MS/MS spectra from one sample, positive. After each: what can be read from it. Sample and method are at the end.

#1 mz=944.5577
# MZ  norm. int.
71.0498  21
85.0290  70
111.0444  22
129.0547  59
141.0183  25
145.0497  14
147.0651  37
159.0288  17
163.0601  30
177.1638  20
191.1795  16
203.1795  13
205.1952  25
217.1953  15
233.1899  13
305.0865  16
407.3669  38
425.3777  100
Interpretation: [M+NH4]+ of C48H78O17; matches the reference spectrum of CC1OC(OC2C(OC3C(OC4CCC5(C)C(CCC6(C)C5CC=C5C7CC(C)(C)CC(O)C7(C)CCC56C)C4(C)C)OC(C(=O)O)C(O)C3O)OC(CO)C(O)C2O)C(O)C(O)C1O. Isomers are not excluded. RT = 6.9 min.
Peaks: 71.0498: C4H7O+; 85.0290: C4H5O2+; 111.0444: C6H7O2+; 129.0547: C6H9O3+; 141.0183: C6H5O4+; 145.0497: C6H9O4+; 147.0651: C6H11O4+; 159.0288: C6H7O5+; 163.0601: C6H11O5+; 177.1638: C13H21+; 191.1795: C14H23+; 203.1795: C15H23+; 205.1952: C15H25+; 217.1953: C16H25+; 233.1899: C16H25O+; 305.0865: C12H17O9+; 407.3669: C30H47+; 425.3777: C30H49O+

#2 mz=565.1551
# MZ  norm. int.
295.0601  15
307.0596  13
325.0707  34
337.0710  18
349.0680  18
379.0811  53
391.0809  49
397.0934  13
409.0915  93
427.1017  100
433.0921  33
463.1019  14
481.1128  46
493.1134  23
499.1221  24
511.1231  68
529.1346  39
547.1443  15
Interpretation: Putatively Isoschaftoside (C26H28O14, [M+H]+): O=c1cc(-c2ccc(O)cc2)oc2c(C3OC(CO)C(O)C(O)C3O)c(O)c(C3OCC(O)C(O)C3O)c(O)c12 Ambiguous: Schaftoside (O=c1cc(-c2ccc(O)cc2)oc2c(C3OCC(O)C(O)C3O)c(O)c(C3OC(CO)C(O)C(O)C3O)c(O)c12) fits too. RT = 6.8 min.
Peaks: 295.0601: C17H11O5+; 307.0596: C18H11O5+; 325.0707: C18H13O6+; 337.0710: C19H13O6+; 397.0934: C21H17O8+; 427.1017: C22H19O9+; 433.0921: C24H17O8+; 463.1019: C25H19O9+; 481.1128: C25H21O10+ loss of CH8O4; 493.1134: C26H21O10+ loss of H8O4; 511.1231: C26H23O11+ loss of 3 H2O; 529.1346: C26H25O12+ loss of 2 H2O

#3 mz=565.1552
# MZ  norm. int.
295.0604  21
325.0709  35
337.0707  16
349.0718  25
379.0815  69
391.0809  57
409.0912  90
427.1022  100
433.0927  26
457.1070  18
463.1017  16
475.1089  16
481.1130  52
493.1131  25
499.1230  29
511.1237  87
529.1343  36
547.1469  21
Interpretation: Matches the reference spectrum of Isoschaftoside. Formula C26H28O14, ion [M+H]+, structure O=c1cc(-c2ccc(O)cc2)oc2c(C3OC(CO)C(O)C(O)C3O)c(O)c(C3OCC(O)C(O)C3O)c(O)c12. Alternative with the same formula: Schaftoside (O=c1cc(-c2ccc(O)cc2)oc2c(C3OCC(O)C(O)C3O)c(O)c(C3OC(CO)C(O)C(O)C3O)c(O)c12). RT = 6.8 min.
Peaks: 295.0604: C17H11O5+; 325.0709: C18H13O6+; 337.0707: C19H13O6+; 427.1022: C22H19O9+; 433.0927: C24H17O8+; 463.1017: C25H19O9+; 475.1089: C19H23O14+ loss of C7H6; 481.1130: C25H21O10+ loss of CH8O4; 493.1131: C26H21O10+ loss of H8O4; 499.1230: C25H23O11+ loss of CH6O3; 511.1237: C26H23O11+ loss of 3 H2O; 529.1343: C26H25O12+ loss of 2 H2O

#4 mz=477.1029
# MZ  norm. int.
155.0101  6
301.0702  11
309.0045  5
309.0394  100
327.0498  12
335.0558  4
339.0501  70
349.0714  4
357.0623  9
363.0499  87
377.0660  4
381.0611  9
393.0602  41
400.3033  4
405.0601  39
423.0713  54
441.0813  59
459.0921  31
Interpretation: The ion is C22H21O12+. RT = 6.9 min.
Peaks: 301.0702: C16H13O6+; 309.0394: C17H9O6+; 327.0498: C17H11O7+; 335.0558: C19H11O6+; 339.0501: C18H11O7+; 363.0499: C20H11O7+; 377.0660: C21H13O7+; 381.0611: C20H13O8+ loss of C2H8O4; 393.0602: C21H13O8+ loss of CH8O4; 405.0601: C22H13O8+ loss of H8O4; 423.0713: C22H15O9+ loss of 3 H2O; 441.0813: C22H17O10+ loss of 2 H2O; 459.0921: C22H19O11+ loss of H2O

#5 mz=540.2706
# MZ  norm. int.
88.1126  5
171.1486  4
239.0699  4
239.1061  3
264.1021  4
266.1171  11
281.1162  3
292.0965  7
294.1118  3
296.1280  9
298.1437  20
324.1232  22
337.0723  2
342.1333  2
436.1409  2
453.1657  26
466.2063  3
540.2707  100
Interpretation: No confident match or formula. RT = 6.9 min

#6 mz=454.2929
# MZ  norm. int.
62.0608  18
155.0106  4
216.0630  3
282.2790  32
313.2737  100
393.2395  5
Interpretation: [M+H]+ of LPE 16:0, C21H44NO7P (rule-based lipid annotation). RT = 6.8 min.
Peaks: 62.0608: C2H8NO+; 282.2790: C18H36NO+; 313.2737: C19H37O3+; 393.2395: C19H38O6P+ loss of C2H7NO

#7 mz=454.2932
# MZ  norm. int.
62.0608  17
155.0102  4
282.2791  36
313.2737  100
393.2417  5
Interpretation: Level 3: LPE 16:0 | C21H44NO7P | [M+H]+. Branching and the place of the chain on the backbone are not determined. RT = 6.9 min.
Peaks: 62.0608: C2H8NO+; 282.2791: C18H36NO+; 313.2737: C19H37O3+; 393.2417: C19H38O6P+ loss of C2H7NO

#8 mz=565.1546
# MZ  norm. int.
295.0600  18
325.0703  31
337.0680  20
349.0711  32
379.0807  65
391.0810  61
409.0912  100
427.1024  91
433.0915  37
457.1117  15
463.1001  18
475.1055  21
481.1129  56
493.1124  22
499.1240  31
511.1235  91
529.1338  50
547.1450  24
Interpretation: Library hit: Isoschaftoside; C26H28O14; [M+H]+; O=c1cc(-c2ccc(O)cc2)oc2c(C3OC(CO)C(O)C(O)C3O)c(O)c(C3OCC(O)C(O)C3O)c(O)c12. Ambiguous: Schaftoside (O=c1cc(-c2ccc(O)cc2)oc2c(C3OCC(O)C(O)C3O)c(O)c(C3OC(CO)C(O)C(O)C3O)c(O)c12) fits too. RT = 6.9 min.
Peaks: 295.0600: C17H11O5+; 325.0703: C18H13O6+; 427.1024: C22H19O9+; 433.0915: C24H17O8+; 481.1129: C25H21O10+ loss of CH8O4; 493.1124: C26H21O10+ loss of H8O4; 499.1240: C25H23O11+ loss of CH6O3; 511.1235: C26H23O11+ loss of 3 H2O; 529.1338: C26H25O12+ loss of 2 H2O

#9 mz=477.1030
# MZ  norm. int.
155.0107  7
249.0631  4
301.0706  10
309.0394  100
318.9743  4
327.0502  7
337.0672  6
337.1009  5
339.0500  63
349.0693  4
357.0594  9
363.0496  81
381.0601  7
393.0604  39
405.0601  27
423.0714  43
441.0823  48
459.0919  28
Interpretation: Ion C22H21O12+, likely [M+H]+ of C22H20O12; structure open. RT = 6.9 min.
Peaks: 301.0706: C16H13O6+; 309.0394: C17H9O6+; 327.0502: C17H11O7+; 339.0500: C18H11O7+; 363.0496: C20H11O7+; 381.0601: C20H13O8+ loss of C2H8O4; 393.0604: C21H13O8+ loss of CH8O4; 405.0601: C22H13O8+ loss of H8O4; 423.0714: C22H15O9+ loss of 3 H2O; 441.0823: C22H17O10+ loss of 2 H2O; 459.0919: C22H19O11+ loss of H2O
Structure candidates for C22H20O12 [M+H]+, most likely first: Cc1c(C(=O)O)c(O)cc2c1C(=O)c1c(cc(O)c(C3OC(CO)C(O)C(O)C3O)c1O)C2=O (0.30); other (0.70)

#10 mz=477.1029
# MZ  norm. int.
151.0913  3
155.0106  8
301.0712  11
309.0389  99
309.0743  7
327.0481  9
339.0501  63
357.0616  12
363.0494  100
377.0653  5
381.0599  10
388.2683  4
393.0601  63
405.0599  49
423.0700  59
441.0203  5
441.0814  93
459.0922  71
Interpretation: Ion C22H21O12+, likely [M+H]+ of C22H20O12; structure open. RT = 6.9 min.
Peaks: 301.0712: C16H13O6+; 309.0389: C17H9O6+; 339.0501: C18H11O7+; 357.0616: C18H13O8+; 363.0494: C20H11O7+; 377.0653: C21H13O7+; 381.0599: C20H13O8+ loss of C2H8O4; 393.0601: C21H13O8+ loss of CH8O4; 405.0599: C22H13O8+ loss of H8O4; 441.0814: C22H17O10+ loss of 2 H2O; 459.0922: C22H19O11+ loss of H2O
Structure candidates for C22H20O12 [M+H]+, most likely first: Cc1c(C(=O)O)c(O)cc2c1C(=O)c1c(cc(O)c(C3OC(CO)C(O)C(O)C3O)c1O)C2=O (0.30); other (0.70)

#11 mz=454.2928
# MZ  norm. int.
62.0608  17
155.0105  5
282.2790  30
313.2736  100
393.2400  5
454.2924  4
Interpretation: lysophosphatidylethanolamine; LPE 16:0; C21H44NO7P; [M+H]+. Branching and the place of the chain on the backbone are not determined. RT = 6.9 min.
Peaks: 62.0608: C2H8NO+; 155.0105: C3H8O5P+; 282.2790: C18H36NO+; 313.2736: C19H37O3+; 393.2400: C19H38O6P+ loss of C2H7NO; 454.2924: precursor

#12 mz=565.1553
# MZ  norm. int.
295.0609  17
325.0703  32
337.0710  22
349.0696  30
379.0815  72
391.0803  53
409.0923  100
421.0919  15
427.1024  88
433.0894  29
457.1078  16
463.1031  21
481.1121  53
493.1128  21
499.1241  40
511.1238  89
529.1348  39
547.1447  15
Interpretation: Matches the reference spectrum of Isoschaftoside. Formula C26H28O14, ion [M+H]+, structure O=c1cc(-c2ccc(O)cc2)oc2c(C3OC(CO)C(O)C(O)C3O)c(O)c(C3OCC(O)C(O)C3O)c(O)c12. Ambiguous: Schaftoside (O=c1cc(-c2ccc(O)cc2)oc2c(C3OCC(O)C(O)C3O)c(O)c(C3OC(CO)C(O)C(O)C3O)c(O)c12) fits too. RT = 6.9 min.
Peaks: 295.0609: C17H11O5+; 325.0703: C18H13O6+; 337.0710: C19H13O6+; 421.0919: C23H17O8+; 427.1024: C22H19O9+; 463.1031: C25H19O9+; 481.1121: C25H21O10+ loss of CH8O4; 493.1128: C26H21O10+ loss of H8O4; 499.1241: C25H23O11+ loss of CH6O3; 511.1238: C26H23O11+ loss of 3 H2O; 529.1348: C26H25O12+ loss of 2 H2O

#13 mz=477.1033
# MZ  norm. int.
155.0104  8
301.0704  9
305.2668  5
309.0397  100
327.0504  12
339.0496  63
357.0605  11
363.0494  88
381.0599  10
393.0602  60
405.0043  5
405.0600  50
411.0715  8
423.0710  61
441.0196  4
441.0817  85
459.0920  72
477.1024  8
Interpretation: The ion is C22H21O12+. RT = 6.8 min.
Peaks: 301.0704: C16H13O6+; 309.0397: C17H9O6+; 327.0504: C17H11O7+; 339.0496: C18H11O7+; 357.0605: C18H13O8+; 363.0494: C20H11O7+; 381.0599: C20H13O8+ loss of C2H8O4; 393.0602: C21H13O8+ loss of CH8O4; 405.0600: C22H13O8+ loss of H8O4; 411.0715: C21H15O9+ loss of CH6O3; 423.0710: C22H15O9+ loss of 3 H2O; 441.0817: C22H17O10+ loss of 2 H2O; 459.0920: C22H19O11+ loss of H2O; 477.1024: precursor

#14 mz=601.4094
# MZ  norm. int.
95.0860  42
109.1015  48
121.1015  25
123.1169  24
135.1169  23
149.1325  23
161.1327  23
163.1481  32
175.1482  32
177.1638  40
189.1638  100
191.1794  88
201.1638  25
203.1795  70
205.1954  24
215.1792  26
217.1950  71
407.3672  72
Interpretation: The ion is C36H57O7+. RT = 6.9 min.
Peaks: 95.0860: C7H11+; 109.1015: C8H13+; 121.1015: C9H13+; 123.1169: C9H15+; 135.1169: C10H15+; 149.1325: C11H17+; 161.1327: C12H17+; 163.1481: C12H19+; 175.1482: C13H19+; 177.1638: C13H21+; 189.1638: C14H21+; 191.1794: C14H23+; 201.1638: C15H21+; 203.1795: C15H23+; 205.1954: C15H25+; 215.1792: C16H23+; 217.1950: C16H25+; 407.3672: C30H47+

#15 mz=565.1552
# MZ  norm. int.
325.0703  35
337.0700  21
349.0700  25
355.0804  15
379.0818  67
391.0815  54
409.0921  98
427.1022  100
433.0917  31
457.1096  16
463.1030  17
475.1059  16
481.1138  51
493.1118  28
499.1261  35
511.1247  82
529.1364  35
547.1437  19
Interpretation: Putatively Isoschaftoside (C26H28O14, [M+H]+): O=c1cc(-c2ccc(O)cc2)oc2c(C3OC(CO)C(O)C(O)C3O)c(O)c(C3OCC(O)C(O)C3O)c(O)c12 The isomer Schaftoside (O=c1cc(-c2ccc(O)cc2)oc2c(C3OCC(O)C(O)C3O)c(O)c(C3OC(CO)C(O)C(O)C3O)c(O)c12) fits about as well. RT = 6.9 min.
Peaks: 325.0703: C18H13O6+; 337.0700: C19H13O6+; 427.1022: C22H19O9+; 433.0917: C24H17O8+; 463.1030: C25H19O9+; 481.1138: C25H21O10+ loss of CH8O4; 511.1247: C26H23O11+ loss of 3 H2O

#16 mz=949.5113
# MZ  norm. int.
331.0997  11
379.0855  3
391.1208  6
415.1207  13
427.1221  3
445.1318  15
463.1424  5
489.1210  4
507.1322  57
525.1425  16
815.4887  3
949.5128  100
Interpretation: Level 3: C48H78O17 | [M+Na]+ | CC1OC(OC2C(OC3C(OC4CCC5(C)C(CCC6(C)C5CC=C5C7CC(C)(C)CC(O)C7(C)CCC56C)C4(C)C)OC(C(=O)O)C(O)C3O)OC(CO)C(O)C2O)C(O)C(O)C1O or isomer. RT = 6.9 min.
Peaks: 331.0997: C12H20NaO9+; 379.0855: C12H20NaO12+; 391.1208: C14H24NaO11+; 415.1207: C16H24NaO11+; 427.1221: C17H24NaO11+; 445.1318: C17H26NaO12+; 463.1424: C17H28NaO13+; 489.1210: C18H26NaO14+; 507.1322: C18H28NaO15+; 525.1425: C18H30NaO16+; 949.5128: precursor

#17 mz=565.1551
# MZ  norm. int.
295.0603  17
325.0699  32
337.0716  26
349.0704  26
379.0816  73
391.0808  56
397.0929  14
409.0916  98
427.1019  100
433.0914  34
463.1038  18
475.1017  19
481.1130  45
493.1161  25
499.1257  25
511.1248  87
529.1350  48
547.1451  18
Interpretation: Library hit: Isoschaftoside; C26H28O14; [M+H]+; OC1C(O)COC(c2c(O)c(C3OC(CO)C(O)C(O)C3O)c3oc(-c4ccc(O)cc4)cc(=O)c3c2O)C1O. The spectrum does not separate it from Schaftoside (O=c1cc(-c2ccc(O)cc2)oc2c(C3OCC(O)C(O)C3O)c(O)c(C3OC(CO)C(O)C(O)C3O)c(O)c12). RT = 6.8 min.
Peaks: 295.0603: C17H11O5+; 337.0716: C19H13O6+; 397.0929: C21H17O8+; 427.1019: C22H19O9+; 433.0914: C24H17O8+; 463.1038: C25H19O9+; 475.1017: C26H19O9+ loss of H10O5; 481.1130: C25H21O10+ loss of CH8O4; 511.1248: C26H23O11+ loss of 3 H2O; 529.1350: C26H25O12+ loss of 2 H2O

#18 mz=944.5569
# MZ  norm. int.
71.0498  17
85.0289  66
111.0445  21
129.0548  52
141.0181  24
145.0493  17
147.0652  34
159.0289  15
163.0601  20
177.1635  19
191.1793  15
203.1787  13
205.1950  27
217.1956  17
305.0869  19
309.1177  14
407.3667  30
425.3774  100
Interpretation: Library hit: CC1OC(OC2C(OC3C(OC4CCC5(C)C(CCC6(C)C5CC=C5C7CC(C)(C)CC(O)C7(C)CCC56C)C4(C)C)OC(C(=O)O)C(O)C3O)OC(CO)C(O)C2O)C(O)C(O)C1O; C48H78O17; [M+NH4]+. No standard was run, so an isomer is possible. RT = 7.0 min.
Peaks: 71.0498: C4H7O+; 85.0289: C4H5O2+; 111.0445: C6H7O2+; 129.0548: C6H9O3+; 141.0181: C6H5O4+; 145.0493: C6H9O4+; 147.0652: C6H11O4+; 159.0289: C6H7O5+; 163.0601: C6H11O5+; 177.1635: C13H21+; 191.1793: C14H23+; 203.1787: C15H23+; 205.1950: C15H25+; 217.1956: C16H25+; 305.0869: C12H17O9+; 309.1177: C12H21O9+; 407.3667: C30H47+; 425.3774: C30H49O+

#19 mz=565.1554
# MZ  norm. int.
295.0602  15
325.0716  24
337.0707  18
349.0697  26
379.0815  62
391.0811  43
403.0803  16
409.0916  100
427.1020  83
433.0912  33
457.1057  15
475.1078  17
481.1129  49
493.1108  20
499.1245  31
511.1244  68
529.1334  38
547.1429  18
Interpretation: [M+H]+ of Isoschaftoside (C26H28O14); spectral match. O=c1cc(-c2ccc(O)cc2)oc2c(C3OC(CO)C(O)C(O)C3O)c(O)c(C3OCC(O)C(O)C3O)c(O)c12 Ambiguous: Schaftoside (O=c1cc(-c2ccc(O)cc2)oc2c(C3OCC(O)C(O)C3O)c(O)c(C3OC(CO)C(O)C(O)C3O)c(O)c12) fits too. RT = 6.9 min.
Peaks: 295.0602: C17H11O5+; 325.0716: C18H13O6+; 337.0707: C19H13O6+; 427.1020: C22H19O9+; 433.0912: C24H17O8+; 475.1078: C19H23O14+ loss of C7H6; 481.1129: C25H21O10+ loss of CH8O4; 499.1245: C25H23O11+ loss of CH6O3; 511.1244: C26H23O11+ loss of 3 H2O; 529.1334: C26H25O12+ loss of 2 H2O

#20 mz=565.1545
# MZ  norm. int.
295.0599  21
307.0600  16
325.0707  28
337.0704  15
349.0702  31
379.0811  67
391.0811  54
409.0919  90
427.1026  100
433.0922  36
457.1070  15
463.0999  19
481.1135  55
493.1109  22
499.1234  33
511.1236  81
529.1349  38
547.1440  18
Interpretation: C26H28O14, seen as [M+H]+. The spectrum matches Isoschaftoside, O=c1cc(-c2ccc(O)cc2)oc2c(C3OC(CO)C(O)C(O)C3O)c(O)c(C3OCC(O)C(O)C3O)c(O)c12 (MSI level 2). Ambiguous: Schaftoside (O=c1cc(-c2ccc(O)cc2)oc2c(C3OCC(O)C(O)C3O)c(O)c(C3OC(CO)C(O)C(O)C3O)c(O)c12) fits too. RT = 6.9 min.
Peaks: 295.0599: C17H11O5+; 307.0600: C18H11O5+; 325.0707: C18H13O6+; 337.0704: C19H13O6+; 427.1026: C22H19O9+; 433.0922: C24H17O8+; 481.1135: C25H21O10+ loss of CH8O4; 499.1234: C25H23O11+ loss of CH6O3; 511.1236: C26H23O11+ loss of 3 H2O; 529.1349: C26H25O12+ loss of 2 H2O

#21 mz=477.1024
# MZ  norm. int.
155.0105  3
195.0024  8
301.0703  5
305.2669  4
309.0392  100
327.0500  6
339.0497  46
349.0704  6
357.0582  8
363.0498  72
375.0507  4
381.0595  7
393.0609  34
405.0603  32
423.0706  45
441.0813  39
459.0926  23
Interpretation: The ion is C22H21O12+. RT = 7.0 min.
Peaks: 301.0703: C16H13O6+; 309.0392: C17H9O6+; 327.0500: C17H11O7+; 339.0497: C18H11O7+; 349.0704: C20H13O6+; 363.0498: C20H11O7+; 393.0609: C21H13O8+ loss of CH8O4; 405.0603: C22H13O8+ loss of H8O4; 423.0706: C22H15O9+ loss of 3 H2O; 441.0813: C22H17O10+ loss of 2 H2O; 459.0926: C22H19O11+ loss of H2O

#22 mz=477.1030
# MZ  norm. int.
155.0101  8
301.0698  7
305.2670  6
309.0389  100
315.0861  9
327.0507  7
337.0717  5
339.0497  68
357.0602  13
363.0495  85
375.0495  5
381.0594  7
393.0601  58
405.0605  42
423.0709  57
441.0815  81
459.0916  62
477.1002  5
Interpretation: The ion is C22H21O12+. RT = 6.8 min.
Peaks: 309.0389: C17H9O6+; 315.0861: C17H15O6+; 327.0507: C17H11O7+; 337.0717: C19H13O6+; 339.0497: C18H11O7+; 357.0602: C18H13O8+; 363.0495: C20H11O7+; 375.0495: C21H11O7+; 393.0601: C21H13O8+ loss of CH8O4; 405.0605: C22H13O8+ loss of H8O4; 423.0709: C22H15O9+ loss of 3 H2O; 441.0815: C22H17O10+ loss of 2 H2O; 459.0916: C22H19O11+ loss of H2O; 477.1002: precursor

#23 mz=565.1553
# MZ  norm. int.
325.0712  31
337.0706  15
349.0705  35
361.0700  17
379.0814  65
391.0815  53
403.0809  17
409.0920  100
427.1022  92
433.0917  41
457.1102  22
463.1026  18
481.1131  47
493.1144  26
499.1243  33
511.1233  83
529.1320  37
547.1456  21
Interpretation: [M+H]+, C26H28O14, O=c1cc(-c2ccc(O)cc2)oc2c(C3OC(CO)C(O)C(O)C3O)c(O)c(C3OCC(O)C(O)C3O)c(O)c12, Isoschaftoside [level 2] Could also be Schaftoside (O=c1cc(-c2ccc(O)cc2)oc2c(C3OCC(O)C(O)C3O)c(O)c(C3OC(CO)C(O)C(O)C3O)c(O)c12). RT = 6.8 min.
Peaks: 325.0712: C18H13O6+; 337.0706: C19H13O6+; 403.0809: C23H15O7+; 427.1022: C22H19O9+; 433.0917: C24H17O8+; 463.1026: C25H19O9+; 481.1131: C25H21O10+ loss of CH8O4; 493.1144: C26H21O10+ loss of H8O4; 499.1243: C25H23O11+ loss of CH6O3; 511.1233: C26H23O11+ loss of 3 H2O

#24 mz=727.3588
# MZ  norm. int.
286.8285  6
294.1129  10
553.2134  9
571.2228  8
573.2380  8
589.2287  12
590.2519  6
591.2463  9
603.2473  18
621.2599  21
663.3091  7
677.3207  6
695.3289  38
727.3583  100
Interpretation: Unknown. RT = 6.8 min

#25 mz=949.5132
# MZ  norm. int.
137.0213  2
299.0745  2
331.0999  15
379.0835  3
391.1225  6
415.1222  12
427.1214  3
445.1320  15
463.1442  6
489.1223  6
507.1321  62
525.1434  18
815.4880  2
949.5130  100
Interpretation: C48H78O17, [M+Na]+: CC1OC(OC2C(OC3C(OC4CCC5(C)C(CCC6(C)C5CC=C5C7CC(C)(C)CC(O)C7(C)CCC56C)C4(C)C)OC(C(=O)O)C(O)C3O)OC(CO)C(O)C2O)C(O)C(O)C1O or an isomer (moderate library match). RT = 6.9 min.
Peaks: 137.0213: C5H6NaO3+; 299.0745: C11H16NaO8+; 331.0999: C12H20NaO9+; 391.1225: C14H24NaO11+; 415.1222: C16H24NaO11+; 427.1214: C17H24NaO11+; 445.1320: C17H26NaO12+; 463.1442: C19H27O13+; 489.1223: C18H26NaO14+; 507.1321: C18H28NaO15+; 525.1434: C18H30NaO16+; 949.5130: precursor

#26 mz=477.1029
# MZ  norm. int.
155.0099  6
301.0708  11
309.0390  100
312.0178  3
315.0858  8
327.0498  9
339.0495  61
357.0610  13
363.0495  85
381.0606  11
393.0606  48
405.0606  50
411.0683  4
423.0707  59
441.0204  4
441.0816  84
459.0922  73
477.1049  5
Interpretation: The ion is C22H21O12+. RT = 6.8 min.
Peaks: 301.0708: C16H13O6+; 309.0390: C17H9O6+; 315.0858: C17H15O6+; 327.0498: C17H11O7+; 339.0495: C18H11O7+; 357.0610: C18H13O8+; 363.0495: C20H11O7+; 381.0606: C20H13O8+ loss of C2H8O4; 393.0606: C21H13O8+ loss of CH8O4; 405.0606: C22H13O8+ loss of H8O4; 423.0707: C22H15O9+ loss of 3 H2O; 441.0816: C22H17O10+ loss of 2 H2O; 459.0922: C22H19O11+ loss of H2O; 477.1049: precursor

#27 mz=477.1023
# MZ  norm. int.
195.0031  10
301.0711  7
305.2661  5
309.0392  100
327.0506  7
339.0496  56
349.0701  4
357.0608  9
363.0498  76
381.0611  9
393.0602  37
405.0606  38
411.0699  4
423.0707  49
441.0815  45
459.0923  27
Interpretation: The ion is C22H21O12+. Class: Anthracenes. RT = 6.9 min.
Peaks: 301.0711: C16H13O6+; 309.0392: C17H9O6+; 327.0506: C17H11O7+; 339.0496: C18H11O7+; 349.0701: C20H13O6+; 357.0608: C18H13O8+; 363.0498: C20H11O7+; 381.0611: C20H13O8+ loss of C2H8O4; 393.0602: C21H13O8+ loss of CH8O4; 405.0606: C22H13O8+ loss of H8O4; 423.0707: C22H15O9+ loss of 3 H2O; 441.0815: C22H17O10+ loss of 2 H2O; 459.0923: C22H19O11+ loss of H2O

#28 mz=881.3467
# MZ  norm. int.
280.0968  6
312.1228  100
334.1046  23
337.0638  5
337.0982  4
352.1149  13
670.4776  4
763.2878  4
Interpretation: Unassigned. RT = 6.9 min

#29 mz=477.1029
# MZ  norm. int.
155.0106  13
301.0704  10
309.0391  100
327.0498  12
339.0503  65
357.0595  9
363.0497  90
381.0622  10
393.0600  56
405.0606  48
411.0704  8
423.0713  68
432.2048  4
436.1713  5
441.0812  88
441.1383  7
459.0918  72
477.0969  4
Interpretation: The ion is C22H21O12+. RT = 6.9 min.
Peaks: 301.0704: C16H13O6+; 309.0391: C17H9O6+; 327.0498: C17H11O7+; 339.0503: C18H11O7+; 363.0497: C20H11O7+; 393.0600: C21H13O8+ loss of CH8O4; 405.0606: C22H13O8+ loss of H8O4; 411.0704: C21H15O9+ loss of CH6O3; 423.0713: C22H15O9+ loss of 3 H2O; 441.0812: C22H17O10+ loss of 2 H2O; 459.0918: C22H19O11+ loss of H2O

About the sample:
Organism: Erythrina herbacea
Acquired on: Orbitrap Fusion
This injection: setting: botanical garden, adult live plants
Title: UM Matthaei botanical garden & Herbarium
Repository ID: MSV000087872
